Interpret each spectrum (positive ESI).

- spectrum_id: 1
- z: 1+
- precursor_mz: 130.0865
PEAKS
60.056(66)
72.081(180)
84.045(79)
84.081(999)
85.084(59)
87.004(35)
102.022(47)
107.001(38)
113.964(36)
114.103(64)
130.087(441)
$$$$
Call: Ion C6H12NO2+, likely [M+H]+ of C6H11NO2; structure open. (p = 0.98). RT 0.2 min.
Peak assignments: 130.087 C6H12NO2+ precursor; 84.081 C5H10N+ (loss of CH2O2); 84.045 C4H6NO+ (loss of C2H6O); 72.081 C4H10N+ (loss of C2H2O2)
Possible structures for C6H11NO2 [M+H]+ (probability): Pipecolic acid, O=C(O)C1CCCCN1 (0.31); not listed (0.69)

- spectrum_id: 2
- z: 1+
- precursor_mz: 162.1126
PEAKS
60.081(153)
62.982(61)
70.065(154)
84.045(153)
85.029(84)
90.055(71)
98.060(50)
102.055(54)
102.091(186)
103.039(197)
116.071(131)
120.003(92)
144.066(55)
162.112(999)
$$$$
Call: Ion formula C7H16NO3+; adduct and structure open. (p = 1.00). RT 0.3 min.
Peak assignments: 162.112 C7H16NO3+ precursor; 116.071 C5H10NO2+ (loss of C2H6O); 103.039 C4H7O3+ (loss of C3H9N); 102.091 C5H12NO+ (loss of C2H4O2); 102.055 C4H8NO2+ (loss of C3H8O); 98.060 C5H8NO+ (loss of C2H8O2); 90.055 C3H8NO2+ (loss of C4H8O); 85.029 C4H5O2+ (loss of C3H11NO); 84.045 C4H6NO+ (loss of C3H10O2); 70.065 C4H8N+ (loss of C3H8O3); 60.081 C3H10N+ (loss of C4H6O3)

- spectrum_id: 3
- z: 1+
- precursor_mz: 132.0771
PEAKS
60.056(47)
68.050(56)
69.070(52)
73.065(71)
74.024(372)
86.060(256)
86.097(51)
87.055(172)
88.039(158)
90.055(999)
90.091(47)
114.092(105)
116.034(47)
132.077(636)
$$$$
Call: Formula C4H9N3O2, ion [M+H]+. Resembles Creatine (CN(CC(=O)O)C(=N)N) but not peak for peak; possibly an isomer. (Carboxylic acids and derivatives). RT 0.3 min.
Peak assignments: 132.077 C4H10N3O2+ precursor; 90.055 C3H8NO2+ (loss of CH2N2); 87.055 C3H7N2O+ (loss of CH3NO)

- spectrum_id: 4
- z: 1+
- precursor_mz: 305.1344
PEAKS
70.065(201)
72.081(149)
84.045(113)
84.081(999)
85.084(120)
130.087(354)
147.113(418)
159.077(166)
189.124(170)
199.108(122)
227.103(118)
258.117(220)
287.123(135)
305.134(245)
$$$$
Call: Ion C12H21N2O7+, likely [M+H]+ of C12H20N2O7; structure open. Class: Carboxylic acids and derivatives. (p = 0.77). RT 0.3 min.
Peak assignments: 305.134 C12H21N2O7+ precursor; 227.103 C10H15N2O4+ (loss of C2H6O3); 199.108 C9H15N2O3+ (loss of C3H6O4); 189.124 C8H17N2O3+ (loss of C4H4O4); 159.077 C6H11N2O3+ (loss of C6H10O4); 147.113 C6H15N2O2+ (loss of C6H6O5); 130.087 C6H12NO2+ (loss of C6H9NO5); 84.081 C5H10N+; 84.045 C4H6NO+; 72.081 C4H10N+; 70.065 C4H8N+
Possible structures for C12H20N2O7 [M+H]+ (probability): CC(=O)NC(CCCCNC(CC(=O)O)C(=O)O)C(=O)O (0.12); not listed (0.88)

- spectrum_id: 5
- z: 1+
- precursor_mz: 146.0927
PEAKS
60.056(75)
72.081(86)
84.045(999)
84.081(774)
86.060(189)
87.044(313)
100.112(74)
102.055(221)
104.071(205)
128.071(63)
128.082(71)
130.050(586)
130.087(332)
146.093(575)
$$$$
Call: Ion C5H12N3O2+, likely [M+H]+ of C5H11N3O2; structure open. (p = 0.98). RT 0.3 min.
Peak assignments: 146.093 C5H12N3O2+ precursor; 128.082 C5H10N3O+ (loss of H2O); 104.071 C4H10NO2+ (loss of CH2N2); 102.055 C4H8NO2+ (loss of CH4N2); 87.044 C4H7O2+ (loss of CH5N3); 86.060 C4H8NO+ (loss of CH4N2O); 84.045 C4H6NO+ (loss of CH6N2O); 72.081 C4H10N+ (loss of CH2N2O2)
Possible structures for C5H11N3O2 [M+H]+ (probability): 4-guanidinobutanoic acid, NC(N)=NCCCC(=O)O (0.29); not listed (0.71)

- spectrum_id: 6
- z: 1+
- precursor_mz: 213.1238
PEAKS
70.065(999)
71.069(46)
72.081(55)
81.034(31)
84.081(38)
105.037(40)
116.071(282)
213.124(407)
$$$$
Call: Ion formula C10H17N2O3+; adduct and structure open. Class: Carboxylic acids and derivatives. (p = 1.00). RT 0.3 min.
Peak assignments: 213.124 C10H17N2O3+ precursor; 116.071 C5H10NO2+ (loss of C5H7NO); 72.081 C4H10N+ (loss of C6H7NO3); 70.065 C4H8N+ (loss of C6H9NO3)

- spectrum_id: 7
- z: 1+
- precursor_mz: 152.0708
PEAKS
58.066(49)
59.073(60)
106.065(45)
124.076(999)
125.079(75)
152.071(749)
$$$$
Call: Ion formula C8H10NO2+; adduct and structure open. (p = 1.00). RT 0.3 min.
Peak assignments: 152.071 C8H10NO2+ precursor; 124.076 C7H10NO+ (loss of CO); 106.065 C7H8N+ (loss of CH2O2)

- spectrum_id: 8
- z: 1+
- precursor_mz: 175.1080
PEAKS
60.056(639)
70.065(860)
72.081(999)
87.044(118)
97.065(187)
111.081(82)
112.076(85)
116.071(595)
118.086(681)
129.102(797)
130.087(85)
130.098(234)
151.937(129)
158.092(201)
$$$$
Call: Formula C7H14N2O3, ion [M+H]+. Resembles Gly-Val (CC(C)C(NC(=O)CN)C(=O)O) but not peak for peak; possibly an isomer. RT 0.3 min.
Peak assignments: 130.087 C6H12NO2+ (loss of CH3NO); 129.102 C6H13N2O+ (loss of CH2O2); 118.086 C5H12NO2+ (loss of C2H3NO); 116.071 C5H10NO2+ (loss of C2H5NO); 87.044 C4H7O2+ (loss of C3H8N2O); 72.081 C4H10N+ (loss of C3H5NO3); 70.065 C4H8N+ (loss of C3H7NO3)

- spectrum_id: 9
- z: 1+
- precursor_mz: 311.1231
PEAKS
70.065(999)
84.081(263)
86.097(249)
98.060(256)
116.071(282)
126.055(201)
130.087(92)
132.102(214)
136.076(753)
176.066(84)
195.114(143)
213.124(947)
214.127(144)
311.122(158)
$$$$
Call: Ion C14H19N2O6+, likely [M+H]+ of C14H18N2O6; structure open. (p = 0.97). RT 0.4 min.
Peak assignments: 311.122 C14H19N2O6+ precursor; 213.124 C10H17N2O3+ (loss of C4H2O3); 195.114 C10H15N2O2+ (loss of C4H4O4); 136.076 C8H10NO+ (loss of C6H9NO5); 132.102 C6H14NO2+ (loss of C8H5NO4); 130.087 C6H12NO2+ (loss of C8H7NO4); 126.055 C6H8NO2+ (loss of C8H11NO4); 116.071 C5H10NO2+ (loss of C9H9NO4); 98.060 C5H8NO+; 86.097 C5H12N+; 84.081 C5H10N+; 70.065 C4H8N+
Possible structures for C14H18N2O6 [M+H]+ (probability): tyrosylglutamic acid, NC(Cc1ccc(O)cc1)C(=O)NC(CCC(=O)O)C(=O)O (0.49); not listed (0.51)

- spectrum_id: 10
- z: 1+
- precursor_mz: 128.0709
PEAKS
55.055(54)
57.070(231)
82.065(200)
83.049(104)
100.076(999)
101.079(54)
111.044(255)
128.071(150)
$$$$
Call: Ion formula C6H10NO2+; adduct and structure open. (p = 0.98). RT 0.4 min.
Peak assignments: 128.071 C6H10NO2+ precursor; 111.044 C6H7O2+ (loss of NH3); 100.076 C5H10NO+ (loss of CO); 83.049 C5H7O+ (loss of CH3NO); 82.065 C5H8N+ (loss of CH2O2); 57.070 C4H9+ (loss of C2HNO2); 55.055 C4H7+ (loss of C2H3NO2)

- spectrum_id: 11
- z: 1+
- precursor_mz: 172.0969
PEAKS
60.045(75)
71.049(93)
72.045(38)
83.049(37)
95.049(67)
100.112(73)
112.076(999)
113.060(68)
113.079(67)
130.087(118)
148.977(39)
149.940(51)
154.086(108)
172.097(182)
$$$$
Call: Level 3: related to the [M+H-2H2O]+ ion of pantothenic acid, CC(C)(CO)C(O)C(=O)NCCC(=O)O, with -C (-12.0000 Da). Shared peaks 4, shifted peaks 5. That gives C8H14NO3+. Treat the relationship as a lead only. RT 0.5 min.
Peak assignments: 172.097 C8H14NO3+ precursor; 154.086 C8H12NO2+ (loss of H2O); 130.087 C6H12NO2+ (loss of C2H2O); 113.060 C6H9O2+ (loss of C2H5NO); 112.076 C6H10NO+ (loss of C2H4O2); 95.049 C6H7O+ (loss of C2H7NO2); 83.049 C5H7O+ (loss of C3H7NO2)

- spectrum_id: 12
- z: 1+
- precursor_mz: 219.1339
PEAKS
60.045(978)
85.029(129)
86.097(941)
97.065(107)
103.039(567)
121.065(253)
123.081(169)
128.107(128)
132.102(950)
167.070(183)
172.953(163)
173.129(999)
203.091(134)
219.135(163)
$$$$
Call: Ion C9H19N2O4+, likely [M+H]+ of C9H18N2O4; structure open. Class: Carboxylic acids and derivatives. (p = 0.93). RT 0.5 min.
Peak assignments: 219.135 C9H19N2O4+ precursor; 173.129 C8H17N2O2+ (loss of CH2O2); 132.102 C6H14NO2+ (loss of C3H5NO2); 128.107 C7H14NO+ (loss of C2H5NO3); 121.065 C8H9O+ (loss of CH10N2O3); 103.039 C4H7O3+ (loss of C5H12N2O); 97.065 C6H9O+ (loss of C3H10N2O3); 86.097 C5H12N+ (loss of C4H7NO4); 85.029 C4H5O2+ (loss of C5H14N2O2); 60.045 C2H6NO+ (loss of C7H13NO3)
Possible structures for C9H18N2O4 [M+H]+ (probability): Ser-Ile, CCC(C)C(NC(=O)C(N)CO)C(=O)O (0.06); Serylleucine, CC(C)CC(NC(=O)C(N)CO)C(=O)O (0.05); not listed (0.89)

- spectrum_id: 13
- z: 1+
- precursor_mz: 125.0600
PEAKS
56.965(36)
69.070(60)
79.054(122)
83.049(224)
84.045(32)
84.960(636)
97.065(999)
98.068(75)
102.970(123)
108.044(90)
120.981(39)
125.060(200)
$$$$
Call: Ion formula C7H9O2+; adduct and structure open. (p = 0.94). RT 0.5 min.
Peak assignments: 125.060 C7H9O2+ precursor; 97.065 C6H9O+ (loss of CO); 83.049 C5H7O+ (loss of C2H2O); 79.054 C6H7+ (loss of CH2O2); 69.070 C5H9+ (loss of C2O2)

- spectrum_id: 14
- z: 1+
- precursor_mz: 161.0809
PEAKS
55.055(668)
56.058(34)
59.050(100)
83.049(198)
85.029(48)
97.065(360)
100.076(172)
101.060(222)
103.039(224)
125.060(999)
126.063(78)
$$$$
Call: Ion C7H13O4+, likely [M+H]+ of C7H12O4; structure open. (p = 0.99). RT 0.5 min.
Peak assignments: 125.060 C7H9O2+ (loss of 2 H2O); 103.039 C4H7O3+ (loss of C3H6O); 101.060 C5H9O2+ (loss of C2H4O2); 97.065 C6H9O+ (loss of CH2O2 + H2O); 85.029 C4H5O2+ (loss of C3H8O2); 83.049 C5H7O+ (loss of C2H6O3); 59.050 C3H7O+ (loss of C4H6O3); 55.055 C4H7+ (loss of C3H6O4)

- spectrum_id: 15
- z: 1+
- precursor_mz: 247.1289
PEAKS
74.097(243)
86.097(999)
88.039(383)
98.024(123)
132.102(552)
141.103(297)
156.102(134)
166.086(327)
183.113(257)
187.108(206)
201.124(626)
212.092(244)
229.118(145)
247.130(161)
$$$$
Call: C10H18N2O5, [M+H]+: aspartylleucine or an isomer (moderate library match). CC(C)CC(NC(=O)C(N)CC(=O)O)C(=O)O. Compound class: Carboxylic acids and derivatives. RT 0.6 min.
Peak assignments: 247.130 C10H19N2O5+ precursor; 229.118 C10H17N2O4+ (loss of H2O); 212.092 C10H14NO4+ (loss of H2O + NH3); 201.124 C9H17N2O3+ (loss of CH2O2); 187.108 C8H15N2O3+ (loss of C2H4O2); 183.113 C9H15N2O2+ (loss of CH2O2 + H2O); 166.086 C9H12NO2+ (loss of CH7NO3); 156.102 C8H14NO2+ (loss of C2H5NO3); 141.103 C7H13N2O+ (loss of C3H6O4); 132.102 C6H14NO2+ (loss of C4H5NO3); 98.024 C4H4NO2+ (loss of C6H15NO3); 88.039 C3H6NO2+ (loss of C7H13NO3); 86.097 C5H12N+ (loss of C5H7NO5)

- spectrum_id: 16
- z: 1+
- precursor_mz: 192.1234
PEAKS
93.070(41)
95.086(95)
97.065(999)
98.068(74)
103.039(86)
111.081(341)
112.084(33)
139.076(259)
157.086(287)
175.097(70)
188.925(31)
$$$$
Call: Ion C8H18NO4+, likely [M+NH4]+ of C8H14O4; structure open. (p = 0.96). RT 0.6 min.
Peak assignments: 175.097 C8H15O4+ (loss of NH3); 157.086 C8H13O3+ (loss of H2O + NH3); 139.076 C8H11O2+ (loss of 2 H2O + NH3); 111.081 C7H11O+ (loss of CH7NO3); 103.039 C4H7O3+ (loss of C4H11NO); 97.065 C6H9O+ (loss of C2H9NO3); 95.086 C7H11+ (loss of CH7NO4); 93.070 C7H9+ (loss of CH9NO4)

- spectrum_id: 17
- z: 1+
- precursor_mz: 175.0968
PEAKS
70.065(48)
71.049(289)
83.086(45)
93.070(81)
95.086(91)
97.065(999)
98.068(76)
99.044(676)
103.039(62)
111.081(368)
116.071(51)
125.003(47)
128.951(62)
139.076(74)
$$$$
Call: Ion formula C8H15O4+; adduct and structure open. (p = 0.99). RT 0.6 min.
Peak assignments: 139.076 C8H11O2+ (loss of 2 H2O); 111.081 C7H11O+ (loss of CH2O2 + H2O); 103.039 C4H7O3+ (loss of C4H8O); 99.044 C5H7O2+ (loss of C3H8O2); 97.065 C6H9O+ (loss of C2H6O3); 95.086 C7H11+ (loss of CH4O4); 93.070 C7H9+ (loss of CH6O4); 83.086 C6H11+ (loss of C2H4O4); 71.049 C4H7O+ (loss of C4H8O3)

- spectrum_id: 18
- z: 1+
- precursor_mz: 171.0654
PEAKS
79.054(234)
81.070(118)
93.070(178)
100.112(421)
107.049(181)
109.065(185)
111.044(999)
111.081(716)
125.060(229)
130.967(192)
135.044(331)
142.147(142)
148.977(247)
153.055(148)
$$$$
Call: Ion formula C8H11O4+; adduct and structure open. (p = 1.00). RT 0.6 min.
Peak assignments: 153.055 C8H9O3+ (loss of H2O); 135.044 C8H7O2+ (loss of 2 H2O); 125.060 C7H9O2+ (loss of CH2O2); 111.044 C6H7O2+ (loss of C2H4O2); 109.065 C7H9O+ (loss of CH2O3); 107.049 C7H7O+ (loss of CH2O2 + H2O); 93.070 C7H9+ (loss of CH2O4); 81.070 C6H9+ (loss of C2H2O4); 79.054 C6H7+ (loss of C2H4O4)

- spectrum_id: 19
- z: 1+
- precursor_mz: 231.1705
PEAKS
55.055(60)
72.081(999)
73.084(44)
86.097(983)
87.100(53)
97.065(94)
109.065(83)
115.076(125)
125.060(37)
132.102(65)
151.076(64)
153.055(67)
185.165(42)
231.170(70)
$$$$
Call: Formula C11H22N2O3, ion [M+H]+. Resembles ValylIsoleucine (CCC(C)C(NC(=O)C(N)C(C)C)C(=O)O) but not peak for peak; possibly an isomer. Class: Carboxylic acids and derivatives. RT 0.9 min.
Peak assignments: 231.170 C11H23N2O3+ precursor; 185.165 C10H21N2O+ (loss of CH2O2); 132.102 C6H14NO2+ (loss of C5H9NO); 86.097 C5H12N+ (loss of C6H11NO3); 72.081 C4H10N+ (loss of C7H13NO3); 55.055 C4H7+ (loss of C7H16N2O3)

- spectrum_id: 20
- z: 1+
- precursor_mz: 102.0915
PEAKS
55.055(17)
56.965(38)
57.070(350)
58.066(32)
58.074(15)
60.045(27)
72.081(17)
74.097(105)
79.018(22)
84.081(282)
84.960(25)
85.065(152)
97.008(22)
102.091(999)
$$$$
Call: Ion formula C5H12NO+; adduct and structure open. (p = 1.00). RT 0.9 min.
Peak assignments: 102.091 C5H12NO+ precursor; 85.065 C5H9O+ (loss of NH3); 84.081 C5H10N+ (loss of H2O); 74.097 C4H12N+ (loss of CO); 72.081 C4H10N+ (loss of CH2O); 60.045 C2H6NO+ (loss of C3H6); 58.066 C3H8N+ (loss of C2H4O); 57.070 C4H9+ (loss of CH3NO); 55.055 C4H7+ (loss of CH5NO)

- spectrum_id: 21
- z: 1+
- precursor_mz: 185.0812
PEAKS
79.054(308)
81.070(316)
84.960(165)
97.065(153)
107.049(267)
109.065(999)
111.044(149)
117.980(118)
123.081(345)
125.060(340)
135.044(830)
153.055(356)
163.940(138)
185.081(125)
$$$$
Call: Ion formula C9H13O4+; adduct and structure open. (p = 0.99). RT 1.1 min.
Peak assignments: 185.081 C9H13O4+ precursor; 153.055 C8H9O3+ (loss of CH4O); 135.044 C8H7O2+ (loss of CH6O2); 125.060 C7H9O2+ (loss of C2H4O2); 111.044 C6H7O2+ (loss of C3H6O2); 109.065 C7H9O+ (loss of C2H4O3); 107.049 C7H7O+ (loss of C2H6O3); 97.065 C6H9O+ (loss of C3H4O3); 81.070 C6H9+ (loss of C3H4O4); 79.054 C6H7+ (loss of C3H6O4)

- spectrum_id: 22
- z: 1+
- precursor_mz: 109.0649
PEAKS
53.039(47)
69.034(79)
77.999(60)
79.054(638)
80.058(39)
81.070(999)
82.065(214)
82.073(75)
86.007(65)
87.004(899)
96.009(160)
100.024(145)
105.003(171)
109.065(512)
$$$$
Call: Ion formula C7H9O+; adduct and structure open. This ion alone may not settle the call. (p = 0.97). RT 1.1 min.
Peak assignments: 109.065 C7H9O+ precursor; 81.070 C6H9+ (loss of CO); 79.054 C6H7+ (loss of CH2O); 69.034 C4H5O+ (loss of C3H4); 53.039 C4H5+ (loss of C3H4O)

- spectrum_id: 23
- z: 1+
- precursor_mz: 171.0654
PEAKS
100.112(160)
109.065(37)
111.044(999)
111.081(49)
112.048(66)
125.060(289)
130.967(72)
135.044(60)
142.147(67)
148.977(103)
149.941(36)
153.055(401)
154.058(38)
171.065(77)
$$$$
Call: Ion C8H11O4+, likely [M+H]+ of C8H10O4; structure open. (p = 0.98). RT 1.5 min.
Peak assignments: 171.065 C8H11O4+ precursor; 153.055 C8H9O3+ (loss of H2O); 135.044 C8H7O2+ (loss of 2 H2O); 125.060 C7H9O2+ (loss of CH2O2); 111.044 C6H7O2+ (loss of C2H4O2)

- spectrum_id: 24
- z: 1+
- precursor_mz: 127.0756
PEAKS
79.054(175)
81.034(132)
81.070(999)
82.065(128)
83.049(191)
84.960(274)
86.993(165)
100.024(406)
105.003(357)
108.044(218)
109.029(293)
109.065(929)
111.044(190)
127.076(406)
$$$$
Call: Ion formula C7H11O2+; adduct and structure open. Possibly formed in the source. (p = 1.00). RT 1.6 min.
Peak assignments: 127.076 C7H11O2+ precursor; 111.044 C6H7O2+ (loss of CH4); 109.065 C7H9O+ (loss of H2O); 83.049 C5H7O+ (loss of C2H4O); 81.070 C6H9+ (loss of CH2O2); 81.034 C5H5O+ (loss of C2H6O); 79.054 C6H7+ (loss of CH4O2)

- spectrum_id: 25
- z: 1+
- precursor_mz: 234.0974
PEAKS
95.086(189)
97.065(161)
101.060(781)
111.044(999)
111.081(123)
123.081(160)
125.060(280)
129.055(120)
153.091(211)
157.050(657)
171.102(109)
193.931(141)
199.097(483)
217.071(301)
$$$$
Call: Ion C9H16NO6+, likely [M+NH4]+ of C9H12O6; structure open. (p = 0.98). RT 1.8 min.
Peak assignments: 217.071 C9H13O6+ (loss of NH3); 157.050 C7H9O4+ (loss of C2H7NO2); 129.055 C6H9O3+ (loss of C3H7NO3); 125.060 C7H9O2+ (loss of C2H7NO4); 111.081 C7H11O+ (loss of C2H5NO5); 111.044 C6H7O2+ (loss of C3H9NO4); 101.060 C5H9O2+ (loss of C4H7NO4); 97.065 C6H9O+ (loss of C3H7NO5); 95.086 C7H11+ (loss of C2H5NO6)

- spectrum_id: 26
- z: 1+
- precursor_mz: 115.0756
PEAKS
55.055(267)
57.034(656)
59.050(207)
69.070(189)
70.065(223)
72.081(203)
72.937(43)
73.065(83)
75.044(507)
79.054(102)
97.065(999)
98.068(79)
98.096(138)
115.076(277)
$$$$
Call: Level 4: C6H11O2+. RT 1.9 min.
Peak assignments: 115.076 C6H11O2+ precursor; 97.065 C6H9O+ (loss of H2O); 79.054 C6H7+ (loss of 2 H2O); 75.044 C3H7O2+ (loss of C3H4); 73.065 C4H9O+ (loss of C2H2O); 69.070 C5H9+ (loss of CH2O2); 59.050 C3H7O+ (loss of C3H4O); 57.034 C3H5O+ (loss of C3H6O); 55.055 C4H7+ (loss of C2H4O2)

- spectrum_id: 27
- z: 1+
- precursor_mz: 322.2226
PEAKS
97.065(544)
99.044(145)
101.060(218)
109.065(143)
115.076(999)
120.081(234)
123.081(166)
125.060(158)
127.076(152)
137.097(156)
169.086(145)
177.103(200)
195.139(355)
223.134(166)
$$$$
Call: Ion formula C15H32NO6+; adduct and structure open. (p = 0.95). RT 1.9 min.
Peak assignments: 223.134 C13H19O3+ (loss of C2H13NO3); 195.139 C12H19O2+ (loss of C3H13NO4); 169.086 C9H13O3+ (loss of C6H19NO3); 127.076 C7H11O2+ (loss of C8H21NO4); 125.060 C7H9O2+ (loss of C8H23NO4); 115.076 C6H11O2+; 109.065 C7H9O+; 101.060 C5H9O2+; 99.044 C5H7O2+; 97.065 C6H9O+

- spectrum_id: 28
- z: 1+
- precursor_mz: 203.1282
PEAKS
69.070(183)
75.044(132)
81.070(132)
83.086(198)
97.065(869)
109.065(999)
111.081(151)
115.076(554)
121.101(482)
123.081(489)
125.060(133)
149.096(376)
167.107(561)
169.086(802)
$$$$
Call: Ion C10H19O4+, likely [M+H]+ of C10H18O4; structure open. (p = 0.87). RT 2.0 min.
Peak assignments: 169.086 C9H13O3+ (loss of CH6O); 167.107 C10H15O2+ (loss of 2 H2O); 149.096 C10H13O+ (loss of 3 H2O); 125.060 C7H9O2+ (loss of C3H10O2); 115.076 C6H11O2+ (loss of C4H8O2); 111.081 C7H11O+ (loss of C3H8O3); 109.065 C7H9O+ (loss of C3H10O3); 97.065 C6H9O+ (loss of C4H10O3); 83.086 C6H11+ (loss of C4H8O4); 81.070 C6H9+ (loss of C4H10O4); 75.044 C3H7O2+ (loss of C7H12O2); 69.070 C5H9+ (loss of C5H10O4)

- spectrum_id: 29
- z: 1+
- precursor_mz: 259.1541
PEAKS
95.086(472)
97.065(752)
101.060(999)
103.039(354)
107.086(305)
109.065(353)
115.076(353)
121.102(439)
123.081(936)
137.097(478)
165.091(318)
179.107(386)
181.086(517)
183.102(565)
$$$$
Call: Ion C13H23O5+, likely [M+H]+ of C13H22O5; structure open. (p = 0.84). RT 2.0 min.
Peak assignments: 183.102 C10H15O3+ (loss of C3H8O2); 181.086 C10H13O3+ (loss of C3H10O2); 179.107 C11H15O2+ (loss of C2H8O3); 165.091 C10H13O2+ (loss of C3H10O3); 115.076 C6H11O2+ (loss of C7H12O3); 109.065 C7H9O+ (loss of C6H14O4); 107.086 C8H11+ (loss of C5H12O5); 103.039 C4H7O3+ (loss of C9H16O2); 101.060 C5H9O2+ (loss of C8H14O3); 97.065 C6H9O+ (loss of C7H14O4); 95.086 C7H11+ (loss of C6H12O5)

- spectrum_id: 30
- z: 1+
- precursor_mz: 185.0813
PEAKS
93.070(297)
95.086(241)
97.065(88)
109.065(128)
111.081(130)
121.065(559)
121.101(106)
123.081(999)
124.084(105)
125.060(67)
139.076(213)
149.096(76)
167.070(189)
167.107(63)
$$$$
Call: Ion formula C9H13O4+; adduct and structure open. (p = 1.00). RT 2.0 min.
Peak assignments: 167.070 C9H11O3+ (loss of H2O); 139.076 C8H11O2+ (loss of CH2O2); 125.060 C7H9O2+ (loss of C2H4O2); 121.065 C8H9O+ (loss of CH2O2 + H2O); 111.081 C7H11O+ (loss of C2H2O3); 109.065 C7H9O+ (loss of C2H4O3); 97.065 C6H9O+ (loss of C3H4O3); 95.086 C7H11+ (loss of C2H2O4); 93.070 C7H9+ (loss of C2H4O4)

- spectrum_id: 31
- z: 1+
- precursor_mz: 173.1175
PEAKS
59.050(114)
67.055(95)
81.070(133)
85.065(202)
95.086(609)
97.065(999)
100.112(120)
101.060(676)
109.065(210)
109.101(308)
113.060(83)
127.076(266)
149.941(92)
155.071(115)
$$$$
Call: Ion formula C9H17O3+; adduct and structure open. (p = 0.94). RT 2.1 min.
Peak assignments: 127.076 C7H11O2+ (loss of C2H6O); 113.060 C6H9O2+ (loss of C3H8O); 109.101 C8H13+ (loss of CH2O2 + H2O); 109.065 C7H9O+ (loss of C2H8O2); 101.060 C5H9O2+ (loss of C4H8O); 97.065 C6H9O+ (loss of C3H8O2); 95.086 C7H11+ (loss of C2H6O3); 85.065 C5H9O+ (loss of C4H8O2); 81.070 C6H9+ (loss of C3H8O3); 67.055 C5H7+ (loss of C4H10O3); 59.050 C3H7O+ (loss of C6H10O2)

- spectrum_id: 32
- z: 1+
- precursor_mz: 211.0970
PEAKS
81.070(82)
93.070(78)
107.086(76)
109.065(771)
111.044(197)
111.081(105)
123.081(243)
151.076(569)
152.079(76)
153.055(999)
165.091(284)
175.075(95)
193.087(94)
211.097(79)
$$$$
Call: Ion C11H15O4+, likely [M+H]+ of C11H14O4; structure open. (p = 0.96). RT 2.1 min.
Peak assignments: 211.097 C11H15O4+ precursor; 193.087 C11H13O3+ (loss of H2O); 175.075 C11H11O2+ (loss of 2 H2O); 165.091 C10H13O2+ (loss of CH2O2); 153.055 C8H9O3+ (loss of C3H6O); 151.076 C9H11O2+ (loss of C2H4O2); 111.081 C7H11O+ (loss of C4H4O3); 111.044 C6H7O2+ (loss of C5H8O2); 109.065 C7H9O+ (loss of C4H6O3); 107.086 C8H11+ (loss of C3H4O4); 93.070 C7H9+ (loss of C4H6O4); 81.070 C6H9+ (loss of C5H6O4)

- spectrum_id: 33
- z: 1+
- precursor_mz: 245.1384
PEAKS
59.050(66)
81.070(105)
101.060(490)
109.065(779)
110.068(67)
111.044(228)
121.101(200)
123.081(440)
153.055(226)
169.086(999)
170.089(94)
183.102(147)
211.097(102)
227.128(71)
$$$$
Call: Ion formula C12H21O5+; adduct and structure open. (p = 0.98). RT 2.2 min.
Peak assignments: 227.128 C12H19O4+ (loss of H2O); 211.097 C11H15O4+ (loss of CH6O); 183.102 C10H15O3+ (loss of C2H6O2); 169.086 C9H13O3+ (loss of C3H8O2); 111.044 C6H7O2+ (loss of C6H14O3); 109.065 C7H9O+ (loss of C5H12O4); 101.060 C5H9O2+ (loss of C7H12O3); 81.070 C6H9+ (loss of C6H12O5); 59.050 C3H7O+ (loss of C9H14O4)

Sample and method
Organism or sample type: Mus musculus
Acquired on: Q Exactive
Sample metadata: treatment: mono-colonized with Clostridium ramosum; material: feces
Project: Mono-Colonized GF Reporter Mice
